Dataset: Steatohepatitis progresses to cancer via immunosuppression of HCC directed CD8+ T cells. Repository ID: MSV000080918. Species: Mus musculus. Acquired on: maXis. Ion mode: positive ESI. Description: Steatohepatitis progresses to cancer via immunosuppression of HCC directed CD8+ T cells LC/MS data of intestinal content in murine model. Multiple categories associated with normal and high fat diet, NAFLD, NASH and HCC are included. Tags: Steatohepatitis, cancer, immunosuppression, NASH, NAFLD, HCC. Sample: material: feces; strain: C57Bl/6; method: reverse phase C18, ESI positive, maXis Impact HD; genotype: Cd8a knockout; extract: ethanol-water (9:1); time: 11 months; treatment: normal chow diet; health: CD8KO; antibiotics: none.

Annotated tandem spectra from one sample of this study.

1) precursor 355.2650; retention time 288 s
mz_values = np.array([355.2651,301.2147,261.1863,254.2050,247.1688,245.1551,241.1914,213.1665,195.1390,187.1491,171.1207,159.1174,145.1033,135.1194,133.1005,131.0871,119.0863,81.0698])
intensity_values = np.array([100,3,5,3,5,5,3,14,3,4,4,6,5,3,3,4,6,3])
annotation = ["C24H35O2+ precursor","C20H29O2+ (loss of C4H6)","C17H25O2+ (loss of C7H10)","","C16H23O2+","C16H21O2+","","C16H21+","C12H19O2+","C14H19+","","C12H15+","C11H13+","","C10H13+","C10H11+","C9H11+","C6H9+"]
ID: Ion formula C24H35O2+; adduct and structure open. Likely class: Steroids and steroid derivatives. Possibly formed in the source.

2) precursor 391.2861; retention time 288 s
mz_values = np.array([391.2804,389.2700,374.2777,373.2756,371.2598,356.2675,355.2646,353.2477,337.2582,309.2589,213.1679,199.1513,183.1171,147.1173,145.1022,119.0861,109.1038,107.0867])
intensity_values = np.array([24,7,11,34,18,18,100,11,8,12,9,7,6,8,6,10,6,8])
annotation = ["","","","C24H37O3+ (loss of H2O)","","","C24H35O2+ (loss of 2 H2O)","","","C23H33+ (loss of CH6O4)","","","C14H15+","C11H15+","C11H13+","C9H11+","","C8H11+"]
ID: Ion formula C24H39O4+; adduct and structure open.

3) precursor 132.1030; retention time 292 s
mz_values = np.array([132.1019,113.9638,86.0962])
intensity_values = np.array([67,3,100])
annotation = ["C6H14NO2+ precursor","","C5H12N+ (loss of CH2O2)"]
ID: Likely formula C6H13NO2 ([M+H]+, ion C6H14NO2+). Likely class: Carboxylic acids and derivatives.
Chance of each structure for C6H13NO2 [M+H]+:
  Leucine, CC(C)CC(N)C(=O)O (0.15)
  Isoleucine, CCC(C)C(N)C(=O)O (0.04)
  other (0.81)

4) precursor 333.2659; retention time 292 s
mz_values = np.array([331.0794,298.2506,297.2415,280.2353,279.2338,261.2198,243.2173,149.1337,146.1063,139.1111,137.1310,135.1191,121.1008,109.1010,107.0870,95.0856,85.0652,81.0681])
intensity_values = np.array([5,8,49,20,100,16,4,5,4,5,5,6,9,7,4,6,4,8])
annotation = ["","","C18H33O3+ (loss of 2 H2O)","","C18H31O2+ (loss of 3 H2O)","C18H29O+ (loss of H8O4)","","C11H17+","","C9H15O+","C10H17+","C10H15+","C9H13+","C8H13+","C8H11+","C7H11+","",""]
ID: Likely formula C18H36O5 ([M+H]+, ion C18H37O5+). Likely class: Fatty Acyls.

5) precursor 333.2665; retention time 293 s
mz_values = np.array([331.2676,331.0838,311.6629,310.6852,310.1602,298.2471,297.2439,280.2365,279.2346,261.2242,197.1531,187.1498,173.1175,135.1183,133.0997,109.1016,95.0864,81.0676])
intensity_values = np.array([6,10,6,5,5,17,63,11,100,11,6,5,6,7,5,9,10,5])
annotation = ["","","","","","","C18H33O3+ (loss of 2 H2O)","","C18H31O2+ (loss of 3 H2O)","C18H29O+ (loss of H8O4)","","","C9H17O3+","C10H15+","C10H13+","C8H13+","C7H11+",""]
ID: Likely formula C18H36O5 ([M+H]+, ion C18H37O5+). Likely class: Fatty Acyls.

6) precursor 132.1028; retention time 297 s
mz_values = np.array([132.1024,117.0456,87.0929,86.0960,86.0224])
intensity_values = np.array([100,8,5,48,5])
annotation = ["C6H14NO2+ precursor","","","C5H12N+ (loss of CH2O2)",""]
ID: Likely formula C6H13NO2 ([M+H]+, ion C6H14NO2+). Likely class: Carboxylic acids and derivatives.
Chance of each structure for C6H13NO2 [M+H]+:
  Isoleucine, CCC(C)C(N)C(=O)O (0.30)
  Leucine, CC(C)CC(N)C(=O)O (0.05)
  other (0.65)

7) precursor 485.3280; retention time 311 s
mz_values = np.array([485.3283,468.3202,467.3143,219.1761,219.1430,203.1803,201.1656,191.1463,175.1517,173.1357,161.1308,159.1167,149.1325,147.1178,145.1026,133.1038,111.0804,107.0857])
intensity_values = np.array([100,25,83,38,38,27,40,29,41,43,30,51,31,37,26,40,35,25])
annotation = ["C30H45O5+ precursor","","C30H43O4+ (loss of H2O)","C15H23O+","","C15H23+","C15H21+","","","","","C12H15+","C11H17+","C11H15+","C11H13+","","C7H11O+","C8H11+"]
ID: Ion formula C30H45O5+; adduct and structure open.

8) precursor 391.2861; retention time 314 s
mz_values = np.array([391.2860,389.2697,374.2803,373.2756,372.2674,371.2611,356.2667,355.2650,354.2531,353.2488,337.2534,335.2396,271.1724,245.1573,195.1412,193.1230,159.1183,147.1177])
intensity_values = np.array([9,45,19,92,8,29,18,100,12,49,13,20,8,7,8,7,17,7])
annotation = ["C24H39O4+ precursor","","","C24H37O3+ (loss of H2O)","","","","C24H35O2+ (loss of 2 H2O)","","","C24H33O+ (loss of 3 H2O)","","","C16H21O2+","","","C12H15+","C11H15+"]
ID: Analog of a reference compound (CCC(CO)OC(=O)CCC(C)C1CCC2C3C(=O)CC4CC(O)CCC4(C)C3CC(O)C12C); mass difference -88.0524, -C4H8O2. Likely C24H38O4, observed as [M+H]+. The scaffold is a hypothesis.

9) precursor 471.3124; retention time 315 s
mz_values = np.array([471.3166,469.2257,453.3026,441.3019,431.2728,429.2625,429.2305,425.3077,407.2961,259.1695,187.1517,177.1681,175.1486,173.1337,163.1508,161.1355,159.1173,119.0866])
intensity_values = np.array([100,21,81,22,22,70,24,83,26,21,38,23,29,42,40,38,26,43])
annotation = ["C29H43O5+ precursor","","C29H41O4+ (loss of H2O)","C28H41O4+ (loss of CH2O)","","C26H37O5+ (loss of C3H6)","","C28H41O3+ (loss of CH2O2)","C28H39O2+ (loss of CH2O2 + H2O)","C17H23O2+","","","C13H19+","C13H17+","","","C12H15+","C9H11+"]
ID: Ion formula C29H43O5+; adduct and structure open.

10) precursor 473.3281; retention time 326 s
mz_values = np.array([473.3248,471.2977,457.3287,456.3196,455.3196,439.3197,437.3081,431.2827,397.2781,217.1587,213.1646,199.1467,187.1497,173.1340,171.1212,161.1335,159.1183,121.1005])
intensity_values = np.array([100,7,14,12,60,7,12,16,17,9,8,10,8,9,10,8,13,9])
annotation = ["C29H45O5+ precursor","","","","C29H43O4+ (loss of H2O)","","C29H41O3+ (loss of 2 H2O)","C26H39O5+ (loss of C3H6)","C26H37O3+ (loss of C3H8O2)","C15H21O+","C16H21+","C15H19+","C14H19+","C13H17+","","C12H17+","C12H15+","C9H13+"]
ID: Ion formula C29H45O5+; adduct and structure open.

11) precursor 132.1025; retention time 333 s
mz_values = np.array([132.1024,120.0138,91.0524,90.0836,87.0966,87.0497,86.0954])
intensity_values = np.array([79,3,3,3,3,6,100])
annotation = ["C6H14NO2+ precursor","","","","","","C5H12N+ (loss of CH2O2)"]
ID: Likely formula C6H13NO2 ([M+H]+, ion C6H14NO2+).
Chance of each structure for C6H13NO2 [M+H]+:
  2-(propylamino)propanoic acid, CCCNC(C)C(=O)O (0.07)
  Leucine, CC(C)CC(N)C(=O)O (0.07)
  other (0.86)

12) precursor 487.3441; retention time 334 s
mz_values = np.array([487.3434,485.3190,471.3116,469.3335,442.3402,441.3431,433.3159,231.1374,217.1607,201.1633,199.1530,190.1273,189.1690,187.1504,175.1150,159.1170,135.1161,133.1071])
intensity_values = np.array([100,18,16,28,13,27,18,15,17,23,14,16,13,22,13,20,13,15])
annotation = ["C30H47O5+ precursor","","C29H43O5+ (loss of CH4)","C30H45O4+ (loss of H2O)","","C29H45O3+ (loss of CH2O2)","C30H41O2+ (loss of 3 H2O)","C15H19O2+","C15H21O+","C15H21+","","","","C14H19+","","C12H15+","C10H15+",""]
ID: Ion formula C30H47O5+; adduct and structure open.
Chance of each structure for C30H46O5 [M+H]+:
  Quillaic acid, CC1(C)CCC2(C(=O)O)C(O)CC3(C)C(=CCC4C5(C)CCC(O)C(C)(C=O)C5CCC43C)C2C1 (0.10)
  CC1(C)CC2C3=CCC4C5(C)CCC(O)C(C)(C)C5C(O)CC4(C)C3(C)CC(O)C23CC1OC3=O (0.04)
  other (0.86)

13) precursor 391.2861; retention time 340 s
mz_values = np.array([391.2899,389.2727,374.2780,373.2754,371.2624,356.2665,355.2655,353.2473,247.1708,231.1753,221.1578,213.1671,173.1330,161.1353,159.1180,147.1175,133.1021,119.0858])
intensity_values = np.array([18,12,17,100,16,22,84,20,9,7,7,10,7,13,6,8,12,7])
annotation = ["C24H39O4+ precursor","","","C24H37O3+ (loss of H2O)","","","C24H35O2+ (loss of 2 H2O)","","C16H23O2+","C16H23O+","","","C13H17+","","C12H15+","C11H15+","C10H13+","C9H11+"]
ID: Ion formula C24H39O4+; adduct and structure open. Likely class: Steroids and steroid derivatives.

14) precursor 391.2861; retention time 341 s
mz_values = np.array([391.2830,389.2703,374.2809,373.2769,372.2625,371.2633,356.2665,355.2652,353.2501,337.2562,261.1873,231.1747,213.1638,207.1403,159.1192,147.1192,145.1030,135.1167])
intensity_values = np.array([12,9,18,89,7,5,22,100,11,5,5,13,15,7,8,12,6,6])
annotation = ["C24H39O4+ precursor","","","C24H37O3+ (loss of H2O)","","","","C24H35O2+ (loss of 2 H2O)","","C24H33O+ (loss of 3 H2O)","C17H25O2+","C16H23O+","C16H21+","C13H19O2+","C12H15+","C11H15+","C11H13+","C10H15+"]
ID: Ion formula C24H39O4+; adduct and structure open. Likely class: Steroids and steroid derivatives.

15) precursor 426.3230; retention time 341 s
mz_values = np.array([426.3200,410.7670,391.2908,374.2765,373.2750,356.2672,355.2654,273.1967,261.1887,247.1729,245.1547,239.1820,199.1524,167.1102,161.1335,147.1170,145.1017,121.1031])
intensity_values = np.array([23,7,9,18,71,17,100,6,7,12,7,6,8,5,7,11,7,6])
annotation = ["C24H44NO5+ precursor","","","","C24H37O3+ (loss of 2 H2O + NH3)","","C24H35O2+ (loss of H9NO3)","","","","","","","","C12H17+","C11H15+","C11H13+","C9H13+"]
ID: cholic acid, CC(CCC(=O)O)C1CCC2C3C(O)CC4CC(O)CCC4(C)C3CC(O)C12C or a close isomer (C24H40O5, [M+NH4]+). Likely class: Steroids and steroid derivatives.
Chance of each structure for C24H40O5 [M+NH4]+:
  cholic acid, CC(CCC(=O)O)C1CCC2C3C(O)CC4CC(O)CCC4(C)C3CC(O)C12C (0.43)
  Muricholic acid, CC(CCC(=O)O)C1CCC2C3C(O)C(O)C4CC(O)CCC4(C)C3CCC12C (0.10)
  CC(CCC(=O)O)C1C(O)CC2C3C(O)CC4CCCCC4(C)C3CC(O)C21C (0.07)
  CC(CCC(=O)O)C1CC(O)C2C3CCC4CC(O)CCC4(C)C3C(O)CC12C (0.05)
  1,3,12-Trihydroxycholan-24-oic acid, CC(CCC(=O)O)C1CCC2C3CCC4CC(O)CC(O)C4(C)C3CC(O)C12C (0.04)
  other (0.31)

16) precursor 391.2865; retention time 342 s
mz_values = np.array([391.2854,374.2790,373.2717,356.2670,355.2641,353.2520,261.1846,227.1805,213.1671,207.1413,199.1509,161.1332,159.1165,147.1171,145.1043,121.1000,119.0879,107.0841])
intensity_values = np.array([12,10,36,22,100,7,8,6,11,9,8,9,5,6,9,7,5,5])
annotation = ["C24H39O4+ precursor","","C24H37O3+ (loss of H2O)","","C24H35O2+ (loss of 2 H2O)","","C17H25O2+","C17H23+","","","C15H19+","C12H17+","C12H15+","C11H15+","","C9H13+","","C8H11+"]
ID: Ion formula C24H39O4+; adduct and structure open. Likely class: Steroids and steroid derivatives.

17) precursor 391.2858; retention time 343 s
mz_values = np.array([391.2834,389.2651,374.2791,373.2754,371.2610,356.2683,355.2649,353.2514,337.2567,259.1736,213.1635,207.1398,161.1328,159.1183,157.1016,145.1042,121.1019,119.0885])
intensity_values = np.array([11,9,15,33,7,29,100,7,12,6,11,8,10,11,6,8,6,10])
annotation = ["C24H39O4+ precursor","","","C24H37O3+ (loss of H2O)","","","C24H35O2+ (loss of 2 H2O)","","C24H33O+ (loss of 3 H2O)","","C16H21+","C13H19O2+","C12H17+","C12H15+","C12H13+","","C9H13+",""]
ID: Ion formula C24H39O4+; adduct and structure open. Likely class: Steroids and steroid derivatives.

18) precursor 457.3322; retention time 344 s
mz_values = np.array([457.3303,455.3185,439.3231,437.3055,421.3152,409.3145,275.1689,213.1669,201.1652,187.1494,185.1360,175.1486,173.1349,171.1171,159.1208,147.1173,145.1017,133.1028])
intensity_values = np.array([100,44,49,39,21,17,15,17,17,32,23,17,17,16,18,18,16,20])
annotation = ["C29H45O4+ precursor","","C29H43O3+ (loss of H2O)","","C29H41O2+ (loss of 2 H2O)","C28H41O2+ (loss of CH4O2)","","C16H21+","C15H21+","C14H19+","","C13H19+","C13H17+","C13H15+","","C11H15+","C11H13+","C10H13+"]
ID: Ion formula C29H45O4+; adduct and structure open.

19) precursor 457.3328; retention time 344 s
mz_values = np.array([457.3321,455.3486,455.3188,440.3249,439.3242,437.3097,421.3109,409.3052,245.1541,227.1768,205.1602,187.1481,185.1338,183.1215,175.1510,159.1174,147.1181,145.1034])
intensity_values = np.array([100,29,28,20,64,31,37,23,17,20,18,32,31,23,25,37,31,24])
annotation = ["C29H45O4+ precursor","","","","C29H43O3+ (loss of H2O)","","C29H41O2+ (loss of 2 H2O)","","C16H21O2+","","C14H21O+","C14H19+","C14H17+","","","C12H15+","C11H15+","C11H13+"]
ID: Ion formula C29H45O4+; adduct and structure open.

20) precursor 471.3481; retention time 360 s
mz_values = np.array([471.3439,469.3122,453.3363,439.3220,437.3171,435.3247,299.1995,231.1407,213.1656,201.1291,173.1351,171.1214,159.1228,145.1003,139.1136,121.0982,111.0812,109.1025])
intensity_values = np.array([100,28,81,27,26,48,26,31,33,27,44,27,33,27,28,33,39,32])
annotation = ["C30H47O4+ precursor","","C30H45O3+ (loss of H2O)","C29H43O3+ (loss of CH4O)","","C30H43O2+ (loss of 2 H2O)","C20H27O2+","C15H19O2+","C16H21+","C14H17O+","C13H17+","","","C11H13+","C9H15O+","","C7H11O+","C8H13+"]
ID: Ion formula C30H47O4+; adduct and structure open.

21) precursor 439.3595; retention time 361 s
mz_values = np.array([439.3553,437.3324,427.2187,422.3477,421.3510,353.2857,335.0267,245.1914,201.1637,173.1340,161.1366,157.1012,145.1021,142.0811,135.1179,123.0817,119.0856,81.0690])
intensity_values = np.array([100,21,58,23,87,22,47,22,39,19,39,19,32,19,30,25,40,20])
annotation = ["C30H47O2+ precursor","","","","C30H45O+ (loss of H2O)","C25H37O+ (loss of C5H10O)","","C17H25O+","C15H21+","C13H17+","","C12H13+","C11H13+","","C10H15+","C8H11O+","C9H11+","C6H9+"]
ID: Ion formula C30H47O2+; adduct and structure open.

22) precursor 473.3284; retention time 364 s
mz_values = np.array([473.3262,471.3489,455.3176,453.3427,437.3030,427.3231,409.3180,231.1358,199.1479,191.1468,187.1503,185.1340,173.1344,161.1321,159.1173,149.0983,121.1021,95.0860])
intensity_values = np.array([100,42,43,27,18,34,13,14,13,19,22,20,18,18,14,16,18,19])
annotation = ["C29H45O5+ precursor","","C29H43O4+ (loss of H2O)","","C29H41O3+ (loss of 2 H2O)","C28H43O3+ (loss of CH2O2)","","","C15H19+","","C14H19+","C14H17+","C13H17+","C12H17+","C12H15+","C10H13O+","C9H13+","C7H11+"]
ID: Ion formula C29H45O5+; adduct and structure open.

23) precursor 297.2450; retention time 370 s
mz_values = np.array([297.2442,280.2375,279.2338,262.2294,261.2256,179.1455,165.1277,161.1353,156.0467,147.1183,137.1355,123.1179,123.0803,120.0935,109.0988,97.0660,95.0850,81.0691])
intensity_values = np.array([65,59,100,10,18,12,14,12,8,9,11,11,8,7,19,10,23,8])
annotation = ["C18H33O3+ precursor","","C18H31O2+ (loss of H2O)","","","C12H19O+","C11H17O+","","","C11H15+","","C9H15+","C8H11O+","","","C6H9O+","C7H11+","C6H9+"]
ID: Ion formula C18H33O3+; adduct and structure open.

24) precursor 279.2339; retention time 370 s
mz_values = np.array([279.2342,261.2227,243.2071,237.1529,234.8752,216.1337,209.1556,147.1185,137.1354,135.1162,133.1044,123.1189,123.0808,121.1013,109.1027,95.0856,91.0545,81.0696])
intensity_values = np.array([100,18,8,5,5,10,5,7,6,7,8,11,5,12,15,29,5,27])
annotation = ["C18H31O2+ precursor","C18H29O+ (loss of H2O)","","","","","C13H21O2+ (loss of C5H10)","C11H15+","","C10H15+","","C9H15+","C8H11O+","C9H13+","C8H13+","C7H11+","C7H7+","C6H9+"]
ID: Ion formula C18H31O2+; adduct and structure open. Possibly formed in the source.

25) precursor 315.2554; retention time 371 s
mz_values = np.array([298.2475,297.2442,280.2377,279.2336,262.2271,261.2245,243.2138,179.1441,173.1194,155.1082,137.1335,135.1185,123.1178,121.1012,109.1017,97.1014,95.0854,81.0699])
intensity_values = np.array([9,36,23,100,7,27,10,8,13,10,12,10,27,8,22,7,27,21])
annotation = ["","C18H33O3+ (loss of H2O)","","C18H31O2+ (loss of 2 H2O)","","C18H29O+ (loss of 3 H2O)","C18H27+ (loss of H8O4)","","C9H17O3+","C9H15O2+","C10H17+","C10H15+","C9H15+","C9H13+","C8H13+","C7H13+","C7H11+","C6H9+"]
ID: Ion formula C18H35O4+; adduct and structure open.

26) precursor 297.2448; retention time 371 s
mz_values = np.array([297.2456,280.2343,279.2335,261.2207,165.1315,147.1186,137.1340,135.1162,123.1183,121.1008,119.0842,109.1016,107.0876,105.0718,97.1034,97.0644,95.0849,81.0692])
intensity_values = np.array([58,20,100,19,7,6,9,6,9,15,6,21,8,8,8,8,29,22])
annotation = ["C18H33O3+ precursor","","C18H31O2+ (loss of H2O)","C18H29O+ (loss of 2 H2O)","","C11H15+","C10H17+","C10H15+","C9H15+","C9H13+","C9H11+","C8H13+","C8H11+","C8H9+","C7H13+","C6H9O+","C7H11+","C6H9+"]
ID: Ion formula C18H33O3+; adduct and structure open.

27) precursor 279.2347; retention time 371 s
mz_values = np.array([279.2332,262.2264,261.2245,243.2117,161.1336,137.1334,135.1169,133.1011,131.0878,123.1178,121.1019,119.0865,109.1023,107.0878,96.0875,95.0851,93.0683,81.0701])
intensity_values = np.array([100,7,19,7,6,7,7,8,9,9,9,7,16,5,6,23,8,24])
annotation = ["C18H31O2+ precursor","","C18H29O+ (loss of H2O)","C18H27+ (loss of 2 H2O)","C12H17+","C10H17+","C10H15+","C10H13+","C10H11+","C9H15+","C9H13+","C9H11+","C8H13+","C8H11+","","C7H11+","C7H9+","C6H9+"]
ID: Ion formula C18H31O2+; adduct and structure open. Possibly formed in the source.

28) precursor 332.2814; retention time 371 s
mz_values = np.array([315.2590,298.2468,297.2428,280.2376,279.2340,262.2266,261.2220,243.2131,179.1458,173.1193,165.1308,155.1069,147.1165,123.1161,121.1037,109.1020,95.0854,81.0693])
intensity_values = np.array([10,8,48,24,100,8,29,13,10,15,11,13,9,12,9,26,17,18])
annotation = ["","","C18H33O3+ (loss of H2O + NH3)","","C18H31O2+ (loss of 2 H2O + NH3)","","C18H29O+ (loss of H9NO3)","C18H27+ (loss of H11NO4)","C12H19O+","C9H17O3+","","C9H15O2+","C11H15+","C9H15+","","C8H13+","C7H11+","C6H9+"]
ID: Likely formula C18H34O4 ([M+NH4]+, ion C18H38NO4+).

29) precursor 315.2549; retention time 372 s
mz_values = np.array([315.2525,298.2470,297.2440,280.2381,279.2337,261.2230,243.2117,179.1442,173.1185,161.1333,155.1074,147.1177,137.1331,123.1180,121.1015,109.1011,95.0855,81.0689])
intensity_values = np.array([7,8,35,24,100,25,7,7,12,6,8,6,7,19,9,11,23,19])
annotation = ["C18H35O4+ precursor","","C18H33O3+ (loss of H2O)","","C18H31O2+ (loss of 2 H2O)","C18H29O+ (loss of 3 H2O)","C18H27+ (loss of H8O4)","","C9H17O3+","C12H17+","C9H15O2+","C11H15+","C10H17+","C9H15+","C9H13+","C8H13+","C7H11+","C6H9+"]
ID: Ion formula C18H35O4+; adduct and structure open.
